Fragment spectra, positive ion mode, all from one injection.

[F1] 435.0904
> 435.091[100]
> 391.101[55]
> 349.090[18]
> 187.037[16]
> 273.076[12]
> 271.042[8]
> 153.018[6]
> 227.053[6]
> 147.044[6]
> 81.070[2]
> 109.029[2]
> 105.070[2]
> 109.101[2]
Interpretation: Fragments: 391.101 C17H20NaO9+, 349.090 C15H18NaO8+, 273.076 C15H13O5+, 271.042 C9H12NaO8+, 187.037 C9H8NaO3+, 153.018 C7H5O4+. Likely formula C18H20O11 ([M+Na]+, ion C18H20NaO11+). tR 570 s.
Candidates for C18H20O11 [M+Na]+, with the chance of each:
  O=C(O)C=Cc1ccc(OC2OC(COC(=O)CC(=O)O)C(O)C(O)C2O)cc1 (in silico) 5%
  O=C(O)CC(=O)OCC1OC(OC(=O)C=Cc2ccc(O)cc2)C(O)C(O)C1O (in silico) 5%
  other 90%

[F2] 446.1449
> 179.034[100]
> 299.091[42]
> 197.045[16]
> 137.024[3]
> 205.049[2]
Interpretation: Fragment formulas: 299.091 C17H15O5+, 179.034 C9H7O4+. Best ion formula, uncertain: C22H24NO9+. tR 571 s.

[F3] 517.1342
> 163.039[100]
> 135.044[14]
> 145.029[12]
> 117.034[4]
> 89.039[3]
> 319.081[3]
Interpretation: Assigned ions: 163.039 C9H7O3+, 145.029 C9H5O2+, 135.044 C8H7O2+, 117.034 C8H5O+. Isochlorogenic acid A, O=C(C=Cc1ccc(O)c(O)c1)OC1CC(O)(C(=O)O)CC(OC(=O)C=Cc2ccc(O)c(O)c2)C1O or a close isomer (C25H24O12, [M+H]+). Class: Organooxygen compounds. tR 573 s.
Candidates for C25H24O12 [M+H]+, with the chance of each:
  Isochlorogenic acid A, O=C(C=Cc1ccc(O)c(O)c1)OC1CC(O)(C(=O)O)CC(OC(=O)C=Cc2ccc(O)c(O)c2)C1O 42%
  3,4-di-O-caffeoylquinic acid, O=C(C=Cc1ccc(O)c(O)c1)OC1CC(O)(C(=O)O)CC(O)C1OC(=O)C=Cc1ccc(O)c(O)c1 17%
  Cynarin, O=C(C=Cc1ccc(O)c(O)c1)OC1CC(OC(=O)C=Cc2ccc(O)c(O)c2)(C(=O)O)CC(O)C1O 13%
  1,4-Dicaffeoylquinic acid, O=C(C=Cc1ccc(O)c(O)c1)OC1C(O)CC(OC(=O)C=Cc2ccc(O)c(O)c2)(C(=O)O)CC1O 6%
  other 22%

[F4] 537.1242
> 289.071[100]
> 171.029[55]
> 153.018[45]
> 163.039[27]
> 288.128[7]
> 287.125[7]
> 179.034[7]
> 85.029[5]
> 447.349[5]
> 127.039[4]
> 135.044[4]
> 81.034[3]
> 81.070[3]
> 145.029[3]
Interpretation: Assigned ions: 289.071 C15H13O6+, 171.029 C7H7O5+, 163.039 C9H7O3+, 153.018 C7H5O4+. Likely formula C24H24O14 ([M+H]+, ion C24H25O14+). Class: Flavonoids. tR 574 s.
Candidates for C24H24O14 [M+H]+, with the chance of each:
  O=C(O)CC(=O)OCC1OC(Oc2cc(O)c3c(c2)OC(c2ccc(O)c(O)c2)CC3=O)C(O)C(O)C1O 45%
  O=C(O)CC(=O)OCC1OC(Oc2ccc3c(c2O)OC(c2ccc(O)c(O)c2)CC3=O)C(O)C(O)C1O (in silico) 5%
  O=C(O)CC(=O)OCC1OC(Oc2ccc(C3CC(=O)c4c(O)cc(O)cc4O3)cc2O)C(O)C(O)C1O (in silico) 3%
  other 47%

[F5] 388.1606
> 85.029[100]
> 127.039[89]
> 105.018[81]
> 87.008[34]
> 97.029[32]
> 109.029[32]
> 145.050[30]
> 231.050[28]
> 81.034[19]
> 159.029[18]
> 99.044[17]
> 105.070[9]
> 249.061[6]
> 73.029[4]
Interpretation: Fragment formulas: 127.039 C6H7O3+, 105.018 C3H5O4+, 87.008 C3H3O3+, 85.029 C4H5O2+. Likely formula C17H22O9 ([M+NH4]+, ion C17H26NO9+). Class: Organooxygen compounds. tR 575 s.
Candidates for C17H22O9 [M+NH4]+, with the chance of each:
  O=C(O)CC(=O)OCC1OC(OCCc2ccccc2)C(O)C(O)C1O (in silico) 15%
  other 85%

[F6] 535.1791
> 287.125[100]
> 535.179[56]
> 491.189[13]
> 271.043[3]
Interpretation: Likely formula C24H32O12 ([M+Na]+, ion C24H32NaO12+). tR 576 s.

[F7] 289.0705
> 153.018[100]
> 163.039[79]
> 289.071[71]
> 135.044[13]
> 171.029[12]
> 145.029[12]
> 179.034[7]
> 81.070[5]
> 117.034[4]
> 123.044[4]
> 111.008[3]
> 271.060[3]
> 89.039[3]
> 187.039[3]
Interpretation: Main product ions: 179.034 C9H7O4+, 171.029 C7H7O5+, 163.039 C9H7O3+, 153.018 C7H5O4+, 145.029 C9H5O2+, 135.044 C8H7O2+. Neutral formula C15H12O6 ([M+H]+); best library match Eriodictyol, SMILES O=C1CC(c2ccc(O)c(O)c2)Oc2cc(O)cc(O)c21. Alternative with the same formula: O=C1c2cc(O)cc(O)c2OCC1c1ccc(O)c(O)c1. Class: Phenylpropanoids and polyketides / Flavonoids. Co-elutes with F4, which gives this ion as a fragment: possibly formed in the source. tR 576 s.

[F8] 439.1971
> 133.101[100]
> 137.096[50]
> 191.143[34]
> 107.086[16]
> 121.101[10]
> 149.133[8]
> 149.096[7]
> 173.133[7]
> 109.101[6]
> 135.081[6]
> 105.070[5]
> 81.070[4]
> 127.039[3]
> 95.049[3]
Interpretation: Fragment formulas: 137.096 C9H13O+, 133.101 C10H13+. Composition C22H31O9+; not identified further. tR 582 s.

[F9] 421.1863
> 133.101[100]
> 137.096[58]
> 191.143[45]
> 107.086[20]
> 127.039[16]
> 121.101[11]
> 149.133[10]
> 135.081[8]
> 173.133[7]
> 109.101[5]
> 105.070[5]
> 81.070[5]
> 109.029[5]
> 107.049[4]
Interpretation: Fragment formulas: 191.143 C13H19O+, 137.096 C9H13O+, 133.101 C10H13+, 107.086 C8H11+. Composition C22H29O8+; not identified further. tR 582 s.

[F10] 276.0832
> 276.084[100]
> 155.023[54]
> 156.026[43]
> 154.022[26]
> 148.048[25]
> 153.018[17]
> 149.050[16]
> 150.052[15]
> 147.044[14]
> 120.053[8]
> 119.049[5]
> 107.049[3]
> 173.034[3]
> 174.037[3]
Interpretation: No confident match or formula. tR 588 s.

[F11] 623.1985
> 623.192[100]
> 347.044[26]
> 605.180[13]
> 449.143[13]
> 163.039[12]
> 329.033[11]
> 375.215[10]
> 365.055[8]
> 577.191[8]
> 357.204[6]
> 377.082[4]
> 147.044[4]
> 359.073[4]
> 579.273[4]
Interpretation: No confident match or formula. tR 589 s.

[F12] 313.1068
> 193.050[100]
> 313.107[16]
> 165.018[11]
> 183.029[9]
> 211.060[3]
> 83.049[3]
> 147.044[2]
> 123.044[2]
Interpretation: Main product ions: 193.050 C10H9O4+, 183.029 C8H7O5+, 165.018 C8H5O4+. Best ion formula, uncertain: C18H17O5+. tR 590 s.

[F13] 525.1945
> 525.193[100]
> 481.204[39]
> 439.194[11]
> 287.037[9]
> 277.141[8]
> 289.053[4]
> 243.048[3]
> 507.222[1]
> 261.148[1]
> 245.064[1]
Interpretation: Main product ions: 481.204 C22H34NaO10+, 439.194 C20H32NaO9+. Likely formula C23H34O12 ([M+Na]+, ion C23H34NaO12+). tR 590 s.
Candidates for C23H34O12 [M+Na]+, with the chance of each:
  CCC=CCC=CCC(=O)C(CCCC(=O)O)OC1OC(COC(=O)CC(=O)O)C(O)C(O)C1O 41%
  other 59%

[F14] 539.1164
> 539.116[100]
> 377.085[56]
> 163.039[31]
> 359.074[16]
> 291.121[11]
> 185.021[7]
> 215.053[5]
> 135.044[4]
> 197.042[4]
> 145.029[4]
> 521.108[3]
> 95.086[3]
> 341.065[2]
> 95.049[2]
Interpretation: Neutral losses: C9H6O3 (a caffeoyl unit) to 377.085. Diagnostic: 163.039 caffeoyl acylium. Level 3: C25H24O12 | [M+Na]+ | Isochlorogenic acid A or isomer | O=C(C=Cc1ccc(O)c(O)c1)OC1CC(O)(C(=O)O)CC(OC(=O)C=Cc2ccc(O)c(O)c2)C1O Could also be 3,4-di-O-caffeoylquinic acid (O=C(C=Cc1ccc(O)c(O)c1)OC1CC(O)(C(=O)O)CC(O)C1OC(=O)C=Cc1ccc(O)c(O)c1). Belongs to Organic oxygen compounds / Organooxygen compounds. tR 595 s.

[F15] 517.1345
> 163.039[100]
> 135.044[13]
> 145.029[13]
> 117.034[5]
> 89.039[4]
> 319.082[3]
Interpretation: Fragment formulas: 163.039 C9H7O3+, 145.029 C9H5O2+, 135.044 C8H7O2+. Isochlorogenic acid A, O=C(C=Cc1ccc(O)c(O)c1)OC1CC(O)(C(=O)O)CC(OC(=O)C=Cc2ccc(O)c(O)c2)C1O or a close isomer (C25H24O12, [M+H]+). Class: Organooxygen compounds. tR 596 s.
Candidates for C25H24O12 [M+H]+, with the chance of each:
  Isochlorogenic acid A, O=C(C=Cc1ccc(O)c(O)c1)OC1CC(O)(C(=O)O)CC(OC(=O)C=Cc2ccc(O)c(O)c2)C1O 42%
  3,4-di-O-caffeoylquinic acid, O=C(C=Cc1ccc(O)c(O)c1)OC1CC(O)(C(=O)O)CC(O)C1OC(=O)C=Cc1ccc(O)c(O)c1 17%
  Cynarin, O=C(C=Cc1ccc(O)c(O)c1)OC1CC(OC(=O)C=Cc2ccc(O)c(O)c2)(C(=O)O)CC(O)C1O 13%
  1,4-Dicaffeoylquinic acid, O=C(C=Cc1ccc(O)c(O)c1)OC1C(O)CC(OC(=O)C=Cc2ccc(O)c(O)c2)(C(=O)O)CC1O 6%
  other 22%

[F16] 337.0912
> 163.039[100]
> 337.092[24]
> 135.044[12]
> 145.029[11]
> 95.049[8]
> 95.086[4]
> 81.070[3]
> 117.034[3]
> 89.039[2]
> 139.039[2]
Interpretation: Main product ions: 163.039 C9H7O3+, 135.044 C8H7O2+. Likely formula C16H16O8 ([M+H]+, ion C16H17O8+). Class: Cinnamic acids and derivatives. tR 597 s.
Candidates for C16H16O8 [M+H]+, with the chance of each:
  Dactylifric acid, O=C(C=Cc1ccc(O)c(O)c1)OC1C=C(C(=O)O)CC(O)C1O 14%
  3-Caffeoylquinic acid lactone, O=C(C=Cc1ccc(O)c(O)c1)OC1CC2(O)CC(OC2=O)C1O 9%
  4-o-caffeoylshikimic acid, O=C(C=Cc1ccc(O)c(O)c1)OC1C(O)C=C(C(=O)O)CC1O 7%
  O=C(C=Cc1ccc(O)c(O)c1)OC12CC(O)C(O)C(C1)OC2=O 5%
  other 65%

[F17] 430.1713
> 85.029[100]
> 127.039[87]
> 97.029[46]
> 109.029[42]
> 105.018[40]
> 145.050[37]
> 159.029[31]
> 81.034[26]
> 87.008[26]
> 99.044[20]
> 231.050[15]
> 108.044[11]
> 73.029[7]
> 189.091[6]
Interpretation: Fragment formulas: 127.039 C6H7O3+, 85.029 C4H5O2+. Likely formula C19H24O10 ([M+NH4]+, ion C19H28NO10+). tR 600 s.
Candidates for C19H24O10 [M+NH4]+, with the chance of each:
  C=CCc1ccc(OC2OC(COC(=O)CC(=O)O)C(O)C(O)C2O)c(OC)c1 26%
  other 74%

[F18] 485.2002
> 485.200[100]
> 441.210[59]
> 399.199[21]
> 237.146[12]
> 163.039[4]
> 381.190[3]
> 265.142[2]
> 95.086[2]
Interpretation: Fragment formulas: 441.210 C20H34NaO9+, 399.199 C18H32NaO8+, 237.146 C12H22NaO3+, 163.039 C9H7O3+. Likely formula C21H34O11 ([M+Na]+, ion C21H34NaO11+). tR 601 s.

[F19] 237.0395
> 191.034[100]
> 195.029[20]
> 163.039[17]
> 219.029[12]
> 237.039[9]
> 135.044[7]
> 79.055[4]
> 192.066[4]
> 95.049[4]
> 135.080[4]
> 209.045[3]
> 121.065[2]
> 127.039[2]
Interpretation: Likely formula C11H8O6 ([M+H]+, ion C11H9O6+). tR 602 s.

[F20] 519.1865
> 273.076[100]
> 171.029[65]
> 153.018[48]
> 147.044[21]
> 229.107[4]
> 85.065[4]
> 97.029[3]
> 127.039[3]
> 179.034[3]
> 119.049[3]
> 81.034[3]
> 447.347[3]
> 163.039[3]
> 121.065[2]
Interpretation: Fragment formulas: 273.076 C15H13O5+, 171.029 C7H7O5+, 153.018 C7H5O4+, 147.044 C9H7O2+. Composition C26H31O11+; not identified further. Class: Flavonoids. tR 602 s.

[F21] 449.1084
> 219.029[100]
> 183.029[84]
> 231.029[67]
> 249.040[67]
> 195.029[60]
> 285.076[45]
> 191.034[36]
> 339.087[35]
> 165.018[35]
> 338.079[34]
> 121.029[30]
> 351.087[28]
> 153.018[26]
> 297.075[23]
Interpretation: Fragment formulas: 219.029 C11H7O5+, 183.029 C8H7O5+. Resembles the [M+H]+ spectrum of Hemiphloin (O=C1CC(c2ccc(O)cc2)Oc2cc(O)c(C3OC(CO)C(O)C(O)C3O)c(O)c21, m/z 435.1286); the precursor differs by +O -H2. Ion C21H21O11+, neutral C21H20O11. The link is tentative. tR 603 s.

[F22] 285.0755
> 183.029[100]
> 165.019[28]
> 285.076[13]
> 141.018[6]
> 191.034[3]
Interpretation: Peaks explained: 183.029 C8H7O5+, 165.019 C8H5O4+, 141.018 C6H5O4+. Composition C16H13O5+; not identified further. Possibly an in-source product of F21. tR 604 s.

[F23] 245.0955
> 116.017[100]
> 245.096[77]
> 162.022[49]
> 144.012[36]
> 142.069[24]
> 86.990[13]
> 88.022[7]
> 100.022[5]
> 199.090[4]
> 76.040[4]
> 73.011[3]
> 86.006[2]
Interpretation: Main product ions: 162.022 C5H8NO3S+, 144.012 C5H6NO2S+, 116.017 C4H6NOS+. Likely formula C10H16N2O3S ([M+H]+, ion C10H17N2O3S+). Class: Carboxylic acids and derivatives. tR 605 s.

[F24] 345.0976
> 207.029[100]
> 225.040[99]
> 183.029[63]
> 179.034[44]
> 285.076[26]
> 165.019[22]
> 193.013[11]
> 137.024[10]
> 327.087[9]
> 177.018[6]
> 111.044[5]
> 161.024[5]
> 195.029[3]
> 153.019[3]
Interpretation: Fragment formulas: 225.040 C10H9O6+, 207.029 C10H7O5+, 183.029 C8H7O5+. Composition C18H17O7+; not identified further. tR 606 s.

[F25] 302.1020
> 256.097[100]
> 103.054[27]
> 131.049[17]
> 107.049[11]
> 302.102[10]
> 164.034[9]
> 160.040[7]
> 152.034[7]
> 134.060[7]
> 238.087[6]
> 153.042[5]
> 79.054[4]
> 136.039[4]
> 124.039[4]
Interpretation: Main product ions: 256.097 C15H14NO3+, 131.049 C9H7O+, 107.049 C7H7O+, 103.054 C8H7+. Likely formula C16H15NO5 ([M+H]+, ion C16H16NO5+). Class: Carboxylic acids and derivatives. tR 608 s.
Candidates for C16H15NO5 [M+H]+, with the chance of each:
  O=C(O)c1ccc(O)c(NC(Cc2ccccc2)C(=O)O)c1 14%
  other 86%

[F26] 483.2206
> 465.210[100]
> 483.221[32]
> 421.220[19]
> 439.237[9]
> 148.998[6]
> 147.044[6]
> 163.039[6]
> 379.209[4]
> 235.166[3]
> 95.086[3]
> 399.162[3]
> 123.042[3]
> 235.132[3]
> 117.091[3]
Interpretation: Assigned ions: 465.210 C22H34NaO9+, 421.220 C21H34NaO7+, 147.044 C9H7O2+. Likely formula C22H36O10 ([M+Na]+, ion C22H36NaO10+). tR 611 s.

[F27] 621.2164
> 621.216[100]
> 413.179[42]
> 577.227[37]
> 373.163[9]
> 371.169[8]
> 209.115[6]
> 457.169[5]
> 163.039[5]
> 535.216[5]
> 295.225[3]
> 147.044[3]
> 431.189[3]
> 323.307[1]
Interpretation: Likely formula C28H38O14 ([M+Na]+, ion C28H38NaO14+). tR 617 s.

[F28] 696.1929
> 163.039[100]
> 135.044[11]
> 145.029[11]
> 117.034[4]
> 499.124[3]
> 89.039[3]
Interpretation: Assigned ions: 163.039 C9H7O3+, 145.029 C9H5O2+, 135.044 C8H7O2+. [M+NH4]+ of 3,4,5-tricaffeoylquinic acid (C34H30O15); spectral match. O=C(C=Cc1ccc(O)c(O)c1)OC1CC(O)(C(=O)O)CC(OC(=O)C=Cc2ccc(O)c(O)c2)C1OC(=O)C=Cc1ccc(O)c(O)c1. (Organic oxygen compounds / Organooxygen compounds). tR 619 s.

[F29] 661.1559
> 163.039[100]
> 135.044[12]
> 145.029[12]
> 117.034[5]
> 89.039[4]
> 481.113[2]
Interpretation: Composition C34H29O14+; not identified further. tR 620 s.
Candidates, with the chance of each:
  O=C(C=Cc1ccc(O)c(O)c1)OC1C=C(C(=O)O)CC(OC(=O)C=Cc2ccc(O)c(O)c2)C1OC(=O)C=Cc1ccc(O)c(O)c1 as [M+H]+ 14%
  3,4,5-tricaffeoylquinic acid, O=C(C=Cc1ccc(O)c(O)c1)OC1CC(O)(C(=O)O)CC(OC(=O)C=Cc2ccc(O)c(O)c2)C1OC(=O)C=Cc1ccc(O)c(O)c1 as [M+H-H2O]+ 10%
  1,3,5-Tricaffeoylquinic acid, O=C(C=Cc1ccc(O)c(O)c1)OC1CC(OC(=O)C=Cc2ccc(O)c(O)c2)(C(=O)O)CC(OC(=O)C=Cc2ccc(O)c(O)c2)C1O as [M+H-H2O]+ 10%
  O=C(C=Cc1ccc(O)c(O)c1)OC1CCC(O)(C(=O)O)C(OC(=O)C=Cc2ccc(O)c(O)c2)C1OC(=O)C=Cc1ccc(O)c(O)c1 as [M+H-H2O]+ 6%
  O=C(C=Cc1ccc(O)c(O)c1)OC1CC(OC(=O)C=Cc2ccc(O)c(O)c2)(C(=O)O)CC(O)C1OC(=O)C=Cc1ccc(O)c(O)c1 as [M+H-H2O]+ 5%
  other 55%

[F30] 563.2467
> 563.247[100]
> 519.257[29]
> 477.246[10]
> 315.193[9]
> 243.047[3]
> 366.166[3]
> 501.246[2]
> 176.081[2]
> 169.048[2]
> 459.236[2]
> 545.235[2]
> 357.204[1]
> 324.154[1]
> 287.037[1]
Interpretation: Fragment formulas: 519.257 C26H40NaO9+, 477.246 C24H38NaO8+, 315.193 C18H28NaO3+. Likely formula C27H40O11 ([M+Na]+, ion C27H40NaO11+). tR 624 s.

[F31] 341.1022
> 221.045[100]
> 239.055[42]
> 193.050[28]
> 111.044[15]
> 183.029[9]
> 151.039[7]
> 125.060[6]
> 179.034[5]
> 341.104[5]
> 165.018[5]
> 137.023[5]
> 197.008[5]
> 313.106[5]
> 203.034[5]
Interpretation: Fragment formulas: 239.055 C11H11O6+, 221.045 C11H9O5+, 193.050 C10H9O4+, 183.029 C8H7O5+, 151.039 C8H7O3+, 111.044 C6H7O2+. Likely formula C19H16O6 ([M+H]+, ion C19H17O6+). tR 624 s.

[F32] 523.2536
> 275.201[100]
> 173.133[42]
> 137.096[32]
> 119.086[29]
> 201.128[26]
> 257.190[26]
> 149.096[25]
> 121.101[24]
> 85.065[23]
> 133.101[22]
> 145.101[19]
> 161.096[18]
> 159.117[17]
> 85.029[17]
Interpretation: Fragment formulas: 275.201 C18H27O2+, 173.133 C13H17+. Composition C27H39O10+; not identified further. tR 625 s.

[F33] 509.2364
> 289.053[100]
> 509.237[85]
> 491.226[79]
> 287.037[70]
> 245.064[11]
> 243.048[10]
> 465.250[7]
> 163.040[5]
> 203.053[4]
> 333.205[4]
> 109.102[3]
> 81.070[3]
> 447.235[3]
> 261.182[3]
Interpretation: Fragment formulas: 491.226 C24H36NaO9+, 289.053 C9H14NaO9+, 287.037 C9H12NaO9+. Likely formula C24H38O10 ([M+Na]+, ion C24H38NaO10+). tR 628 s.

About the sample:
Sample origin: Solanum lycopersicum
Acquired on: Q Exactive
Preparation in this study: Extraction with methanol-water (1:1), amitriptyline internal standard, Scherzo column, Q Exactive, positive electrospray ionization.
Extract: methanol-water (1:1)
Material: Core
Method: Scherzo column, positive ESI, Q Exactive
Data set: Tomato Endophyte Positive Mode
